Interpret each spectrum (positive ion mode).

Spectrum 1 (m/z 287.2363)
    57.070 = 64 "C4H9+"
    81.070 = 74 "C6H9+"
    105.070 = 104 "C8H9+"
    119.085 = 172 "C9H11+"
    121.101 = 55 "C9H13+"
    131.086 = 79 "C10H11+"
    133.065 = 82 "C9H9O+"
    133.101 = 91 "C10H13+"
    145.101 = 105 "C11H13+"
    147.080 = 82 "C10H11O+"
    171.116 = 93 "C13H15+"
    175.147 = 66 "C13H19+"
    185.132 = 75 "C14H17+"
    203.142 = 62 "C14H19O+ (C6H12 lost)"
    203.179 = 173 "C15H23+ (C5H8O lost)"
    259.245 = 55
    269.226 = 341 "C20H29+ (H2O lost)"
    287.236 = 999 "C20H31O+ precursor"
Result: Ion formula C20H31O+; adduct and structure open. Likely class: Fatty Acyls. Retention time: 6.8 min.

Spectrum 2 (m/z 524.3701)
    60.081 = 59 "C3H10N+"
    86.096 = 199 "C5H12N+"
    104.107 = 900 "C5H14NO+"
    125.000 = 72 "C2H6O4P+"
    184.073 = 999 "C5H15NO4P+"
    506.360 = 44 "C26H53NO6P+ (H2O lost)"
    524.370 = 99 "C26H55NO7P+ precursor"
Result: LPC 18:0, C26H54NO7P, [M+H]+; lysophosphatidylcholine by its class-specific fragments. Branching and the place of the chain on the backbone are not determined. Retention time: 6.8 min.

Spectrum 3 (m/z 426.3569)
    60.081 = 125 "C3H10N+"
    85.028 = 999 "C4H5O2+"
    144.102 = 30
    426.357 = 390 "C25H48NO4+ precursor"
Result: Ion formula C25H48NO4+; adduct and structure open. Retention time: 6.9 min.

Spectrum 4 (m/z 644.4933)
    87.044 = 64 "C4H7O2+"
    89.060 = 999 "C4H9O2+"
    133.086 = 657 "C6H13O3+"
    177.112 = 185 "C8H17O4+"
    221.138 = 28 "C10H21O5+"
    459.280 = 71 "C20H43O11+"
Result: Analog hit: Polidocanol | CCCCCCCCCCCCOCCOCCOCCOCCOCCOCCOCCOCCOCCO | [M+NH4]+ | delta +44.0262 | +C2H4O. Formula C32H66O11, [M+NH4]+. The formula is firmer than the structure. Retention time: 6.9 min.

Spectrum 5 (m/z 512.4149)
    87.044 = 29
    89.060 = 999 "C4H9O2+"
    133.086 = 720 "C6H13O3+"
    177.112 = 169 "C8H17O4+"
    221.138 = 26
    239.149 = 26
    283.175 = 28
    327.201 = 334 "C14H31O8+"
    328.206 = 21
Result: C26H58NO8+; most likely C26H54O8 as [M+NH4]+. No structure assigned. Likely class: Organooxygen compounds. Retention time: 7.0 min.
Candidates for C26H54O8 [M+NH4]+, with the chance of each: Dodecylheptaglycol, CCCCCCCCCCCCOCCOCCOCCOCCOCCOCCOCCO (0.30); CCCCCCCCCCC(C)OCCOCCOCCOCCOCCOCCOCCO (in silico) (0.05); not listed (0.65)

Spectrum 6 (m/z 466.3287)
    84.081 = 108 "C5H10N+"
    97.101 = 21
    98.984 = 46 "H4O4P+"
    155.010 = 82 "C3H8O5P+"
    294.315 = 999 "C20H40N+"
    295.318 = 120
    312.325 = 448 "C20H42NO+"
    313.329 = 60
    392.292 = 48 "C20H43NO4P+ (C3H6O2 lost)"
    448.318 = 189 "C23H47NO5P+ (H2O lost)"
    466.328 = 241 "C23H49NO6P+ precursor"
Result: C23H49NO6P+; most likely C23H48NO6P as [M+H]+. No structure assigned. Retention time: 7.0 min.
Candidates for C23H48NO6P [M+H]+, with the chance of each: CCCCCCCCC=CCCCCCCCCNCCOP(=O)(O)OCC(O)CO (in silico) (0.09); not listed (0.91)

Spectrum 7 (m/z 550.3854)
    60.081 = 29
    86.096 = 175 "C5H12N+"
    104.107 = 822 "C5H14NO+"
    125.000 = 65 "C2H6O4P+"
    184.073 = 999 "C5H15NO4P+"
    532.379 = 24
    550.386 = 89 "C28H57NO7P+ precursor"
Result: LPC 20:1, C28H56NO7P, [M+H]+; lysophosphatidylcholine by its class-specific fragments. Retention time: 7.0 min.

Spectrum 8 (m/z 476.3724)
    53.892 = 25
    55.055 = 39
    60.081 = 301 "C3H10N+"
    67.055 = 165 "C5H7+"
    69.070 = 37
    76.004 = 30
    79.054 = 66 "C6H7+"
    81.070 = 194 "C6H9+"
    85.028 = 999 "C4H5O2+"
    93.070 = 68 "C7H9+"
    95.086 = 168 "C7H11+"
    107.086 = 64 "C8H11+"
    109.101 = 71 "C8H13+"
    121.101 = 126 "C9H13+"
    144.102 = 58 "C7H14NO2+"
    346.263 = 33
    476.373 = 741 "C29H50NO4+ precursor"
Result: Ion formula C29H50NO4+; adduct and structure open. Likely class: Fatty Acyls. Retention time: 7.0 min.

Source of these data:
Source: Mus musculus
Mass spectrometer: Q Exactive
Preparation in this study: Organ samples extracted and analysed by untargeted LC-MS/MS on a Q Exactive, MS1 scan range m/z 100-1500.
Sample metadata: material: lung; sex: female
Study: ABX 3D Mouse Plates 22-28
